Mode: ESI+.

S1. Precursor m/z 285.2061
- (79.0545;6) C6H7+
- (80.9480;20)
- (81.0701;36) C6H9+
- (85.0649;73) C5H9O+
- (90.9768;6)
- (95.0492;28) C6H7O+
- (95.0856;57) C7H11+
- (97.0650;8) C6H9O+
- (107.0856;8) C8H11+
- (109.1010;9) C8H13+
- (113.0597;100) C6H9O2+
- (119.0855;8) C9H11+
- (121.1011;7) C9H13+
- (123.0417;11)
- (123.0804;12)
- (125.0960;6) C8H13O+
- (131.0703;54) C6H11O3+
- (133.1011;7) C10H13+
- (137.1328;9) C10H17+
- (181.0834;7)
- (211.1119;6)
- (221.1900;6) C15H25O+ (CH2O2 + H2O lost)
- (225.1284;9)
- (243.1381;7)
- (249.1852;6) C16H25O2+ (2 H2O lost)
- (253.1223;9)
- (267.1375;8)
- (267.1963;7) C16H27O3+ (H2O lost)
ID: The ion is C16H29O4+. Observed at 595 s.

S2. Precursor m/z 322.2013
- (83.0493;6) C5H7O+
- (85.0648;2)
- (97.0649;3)
- (99.0441;3)
- (109.0649;2)
- (111.0805;4)
- (119.0855;7) C9H11+
- (159.1172;2)
- (161.0963;2)
- (171.1169;2)
- (173.0963;3)
- (187.1119;6) C13H15O+
- (189.1273;4) C13H17O+
- (227.1431;7) C16H19O+ (C2H9NO3 lost)
- (241.1591;6) C17H21O+ (CH7NO3 lost)
- (245.1542;3)
- (259.1688;3)
- (269.1536;6) C18H21O2+ (2 H2O + NH3 lost)
- (287.1643;100) C18H23O3+ (H2O + NH3 lost)
- (305.1746;26) C18H25O4+ (NH3 lost)
- (322.2023;13) C18H28NO4+ (precursor)
ID: C18H28NO4+; most likely C18H24O4 as [M+NH4]+. No structure assigned. Observed at 511 s.
Possible structures for C18H24O4 [M+NH4]+ (probability): 14% CC1=CC(=O)C(C)(CCC(=O)O)C2C3CC4CC12CC4(C)O3 | 13% CC(C=CC1(O)C(C)=C(C2CC2)C(=O)CC1(C)C)=CC(=O)O | 6% C=CCC1=C(C)C(O)(C=CC(C)=CC(=O)O)C(C)(C)CC1=O | 6% CC12CCC34CC3(CC(=O)O)C(=O)CCC4C1(C)CCC2=O | 61% something else

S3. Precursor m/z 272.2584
- (86.0589;5)
- (100.0744;12)
- (195.1379;3)
- (213.1850;17) C13H25O2+ (C3H9N lost)
- (254.2480;100) C16H32NO+ (H2O lost)
- (272.2590;38) C16H34NO2+ (precursor)
ID: The ion is C16H34NO2+. Observed at 543 s.

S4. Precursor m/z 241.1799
- (79.0545;7) C6H7+
- (81.0701;23) C6H9+
- (83.0856;11) C6H11+
- (91.0543;9) C7H7+
- (93.0700;16) C7H9+
- (95.0856;29) C7H11+
- (97.0649;24) C6H9O+
- (105.0700;18) C8H9+
- (107.0856;19) C8H11+
- (109.1013;12) C8H13+
- (111.0804;9) C7H11O+
- (119.0857;13) C9H11+
- (121.1012;40) C9H13+
- (123.0804;11)
- (125.0961;8) C8H13O+
- (131.0856;29) C10H11+
- (135.1169;9) C10H15+
- (141.0910;7) C8H13O2+
- (145.1013;24) C11H13+ (C3H12O3 lost)
- (147.1169;73) C11H15+ (C3H10O3 lost)
- (159.1171;6) C12H15+ (C2H10O3 lost)
- (163.1481;9) C12H19+ (C2H6O3 lost)
- (177.1637;8) C13H21+ (CH2O2 + H2O lost)
- (187.1482;75) C14H19+ (3 H2O lost)
- (200.2372;8)
- (205.1590;20) C14H21O+ (2 H2O lost)
- (223.1694;100) C14H23O2+ (H2O lost)
- (241.1805;15) C14H25O3+ (precursor)
ID: The ion is C14H25O3+. Observed at 548 s.

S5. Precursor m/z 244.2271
- (81.0701;14) C6H9+
- (83.0857;11) C6H11+
- (85.1013;11) C6H13+
- (93.0698;9) C7H9+
- (95.0857;48) C7H11+
- (99.0806;9) C6H11O+
- (107.0854;14) C8H11+
- (107.9666;11)
- (109.0649;11) C7H9O+
- (109.1012;32) C8H13+
- (111.0440;8)
- (111.0804;9) C7H11O+
- (121.1012;47) C9H13+
- (123.0806;19)
- (123.1169;25) C9H15+
- (135.1169;19)
- (149.0960;18)
- (149.1327;11) C11H17+ (C3H13NO2 lost)
- (151.1482;38) C11H19+ (C3H11NO2 lost)
- (167.1066;40)
- (169.0860;22)
- (191.1793;51) C14H23+ (2 H2O + NH3 lost)
- (209.1171;8)
- (226.2167;19) C14H28NO+ (H2O lost)
- (227.1271;12)
- (227.2005;100) C14H27O2+ (NH3 lost)
- (227.2218;8)
- (244.2271;53) C14H30NO2+ (precursor)
ID: The ion is C14H30NO2+. Observed at 590 s.

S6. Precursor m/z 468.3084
- (81.0700;4)
- (86.0965;17) C5H12N+
- (95.0493;3)
- (95.0856;3)
- (97.0648;7) C6H9O+
- (99.0441;5) C5H7O2+
- (101.0597;16) C5H9O2+
- (104.1070;86) C5H14NO+
- (107.0854;3)
- (109.0647;6) C7H9O+
- (113.0599;5) C6H9O2+
- (115.0752;3)
- (121.1011;4) C9H13+
- (123.0805;6)
- (124.9997;7) C2H6O4P+
- (140.0676;2)
- (165.0905;2)
- (167.1072;3)
- (179.0681;2)
- (181.8189;2)
- (184.0734;100) C5H15NO4P+
- (285.2429;2)
- (398.4678;2)
- (427.2071;4)
- (450.3006;9)
- (468.3072;23) C22H47NO7P+ (precursor)
ID: LPC 14:0, C22H46NO7P, [M+H]+; lysophosphatidylcholine by its class-specific fragments. Observed at 583 s.

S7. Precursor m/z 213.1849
- (79.0544;5) C6H7+
- (81.0701;39) C6H9+
- (83.0857;12) C6H11+
- (85.0649;3) C5H9O+
- (93.0700;14) C7H9+
- (95.0856;65) C7H11+
- (97.0649;2)
- (97.1013;6) C7H13+
- (99.0805;6) C6H11O+
- (107.0856;18) C8H11+
- (109.0649;2)
- (109.1012;13) C8H13+
- (111.0805;2)
- (113.0961;5) C7H13O+
- (121.1012;24)
- (123.1168;2)
- (135.1169;19) C10H15+ (C3H10O2 lost)
- (137.0961;2)
- (137.1325;7) C10H17+ (C3H8O2 lost)
- (145.0429;2)
- (149.1327;3) C11H17+ (C2H8O2 lost)
- (177.1638;15) C13H21+ (2 H2O lost)
- (213.1850;100) C13H25O2+ (precursor)
ID: C13H25O2+; most likely C13H24O2 as [M+H]+. No structure assigned. Observed at 573 s.

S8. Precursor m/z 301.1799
- (95.0856;16) C7H11+
- (97.0648;11) C6H9O+
- (107.0855;8) C8H11+
- (121.1011;54) C9H13+
- (123.0804;8)
- (123.1168;73) C9H15+
- (135.0804;20) C9H11O+
- (137.0594;8) C8H9O2+
- (151.0751;8) C9H11O2+
- (157.1012;10) C12H13+
- (161.0961;10) C11H13O+
- (171.1166;8) C13H15+
- (173.0963;11) C12H13O+
- (185.0962;54) C13H13O+
- (189.0901;10)
- (199.1119;23) C14H15O+
- (213.1283;11) C15H17O+ (C4H8O2 lost)
- (237.1639;11) C18H21+ (CH2O2 + H2O lost)
- (240.2326;12)
- (241.1227;10) C16H17O2+ (C3H8O lost)
- (241.1580;16) C17H21O+ (C2H4O2 lost)
- (255.1382;9) C17H19O2+ (C2H6O lost)
- (255.1745;56) C18H23O+ (CH2O2 lost)
- (265.1585;12) C19H21O+ (2 H2O lost)
- (273.1852;9) C18H25O2+ (CO lost)
- (283.1339;12)
- (283.1690;100) C19H23O2+ (H2O lost)
- (301.1795;86) C19H25O3+ (precursor)
ID: The ion is C19H25O3+. Observed at 546 s.

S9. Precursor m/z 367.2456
- (95.0855;1) C7H11+
- (107.0855;1) C8H11+
- (109.0647;1) C7H9O+
- (109.1012;1) C8H13+
- (111.0805;1) C7H11O+
- (119.0856;1) C9H11+
- (121.0624;2) C6H10NaO+
- (121.1010;1) C9H13+
- (123.0416;10) C5H8NaO2+
- (123.0804;2)
- (125.0207;1) C4H6NaO3+
- (137.0572;7) C6H10NaO2+
- (164.0813;1)
- (177.0886;1) C9H14NaO2+
- (179.0680;3) C8H12NaO3+
- (181.0834;1) C8H14NaO3+
- (193.0835;3) C9H14NaO3+
- (195.0985;1) C9H16NaO3+
- (200.1719;1)
- (209.0785;1) C9H14NaO4+
- (223.0940;1) C10H16NaO4+
- (235.1306;1) C12H20NaO3+
- (237.1097;9) C11H18NaO4+
- (293.1355;1)
- (309.1306;1)
- (309.1666;1) C15H26NaO5+ (C4H10 lost)
- (352.1833;3)
- (367.2461;100) C19H36NaO5+ (precursor)
ID: C19H36NaO5+; most likely C19H36O5 as [M+Na]+. No structure assigned. Observed at 606 s.

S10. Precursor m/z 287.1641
- (83.0494;27) C5H7O+
- (93.0699;7) C7H9+
- (95.0856;7) C7H11+
- (105.0700;6) C8H9+
- (109.0647;7) C7H9O+
- (121.1012;7) C9H13+
- (123.0806;7)
- (137.0962;13) C9H13O+
- (149.0599;47) C9H9O2+
- (157.1010;10) C12H13+
- (165.0913;6) C10H13O2+
- (171.1165;7) C13H15+
- (175.1118;7) C12H15O+
- (185.0959;8) C13H13O+
- (185.1324;7) C14H17+
- (187.1116;7) C13H15O+
- (189.0907;7) C12H13O2+ (C6H10O lost)
- (199.1119;7) C14H15O+ (C4H8O2 lost)
- (203.1063;14) C13H15O2+ (C5H8O lost)
- (213.0911;9) C14H13O2+ (C4H10O lost)
- (223.1482;8) C17H19+ (CH2O2 + H2O lost)
- (227.1065;8) C15H15O2+ (C3H8O lost)
- (227.1427;12) C16H19O+ (C2H4O2 lost)
- (229.1221;8) C15H17O2+ (C3H6O lost)
- (241.1588;12) C17H21O+ (CH2O2 lost)
- (245.1539;18) C16H21O2+ (C2H2O lost)
- (269.1538;23) C18H21O2+ (H2O lost)
- (287.1638;100) C18H23O3+ (precursor)
ID: The ion is C18H23O3+. Observed at 554 s.

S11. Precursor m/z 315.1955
- (93.0701;4) C7H9+
- (95.0857;5) C7H11+
- (97.0649;7) C6H9O+
- (107.0853;3) C8H11+
- (109.0647;6) C7H9O+
- (109.1013;6) C8H13+
- (119.0856;8) C9H11+
- (121.1013;4) C9H13+
- (123.0805;4)
- (133.1010;4) C10H13+
- (143.0856;3) C11H11+
- (145.1012;5) C11H13+
- (159.1169;6) C12H15+
- (187.1127;4) C13H15O+
- (195.1164;4) C15H15+
- (209.1321;4) C16H17+
- (223.1481;3) C17H19+ (C3H8O3 lost)
- (237.1266;5) C17H17O+ (C3H10O2 lost)
- (241.1222;4) C16H17O2+ (C4H10O lost)
- (251.1435;4) C18H19O+ (C2H8O2 lost)
- (251.1800;4) C19H23+ (CH2O2 + H2O lost)
- (255.1380;4) C17H19O2+ (C3H8O lost)
- (255.1747;3) C18H23O+ (C2H4O2 lost)
- (269.1160;5)
- (269.1535;6) C18H21O2+ (C2H6O lost)
- (297.1484;9)
- (297.1849;20) C20H25O2+ (H2O lost)
- (315.1956;100) C20H27O3+ (precursor)
ID: The ion is C20H27O3+. Observed at 530 s.

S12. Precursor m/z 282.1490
- (95.0858;2)
- (107.0853;2)
- (135.0802;2)
- (152.0623;2)
- (159.1170;2)
- (167.0856;85) C13H11+
- (194.0958;7) C14H12N+ (C4H8O2 lost)
- (195.0804;100) C14H11O+ (C4H9NO lost)
- (205.1218;2)
- (212.1071;58) C14H14NO+ (C4H6O lost)
- (219.1378;2)
- (224.0958;2)
- (247.1311;2)
- (247.1673;3)
- (265.1440;2)
- (282.1479;11) C18H20NO2+ (precursor)
ID: C18H20NO2+; most likely C18H19NO2 as [M+H]+. No structure assigned. Observed at 547 s.
Possible structures for C18H19NO2 [M+H]+ (probability): 7% CCCC(=O)NC(C(=O)c1ccccc1)c1ccccc1 (in silico) | 5% 2-methyl-N-(2-oxo-1,2-diphenylethyl)propanamide, CC(C)C(=O)NC(C(=O)c1ccccc1)c1ccccc1 | 88% something else

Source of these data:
Source given for the study: environmental samples
MS platform: Q Exactive
Preparation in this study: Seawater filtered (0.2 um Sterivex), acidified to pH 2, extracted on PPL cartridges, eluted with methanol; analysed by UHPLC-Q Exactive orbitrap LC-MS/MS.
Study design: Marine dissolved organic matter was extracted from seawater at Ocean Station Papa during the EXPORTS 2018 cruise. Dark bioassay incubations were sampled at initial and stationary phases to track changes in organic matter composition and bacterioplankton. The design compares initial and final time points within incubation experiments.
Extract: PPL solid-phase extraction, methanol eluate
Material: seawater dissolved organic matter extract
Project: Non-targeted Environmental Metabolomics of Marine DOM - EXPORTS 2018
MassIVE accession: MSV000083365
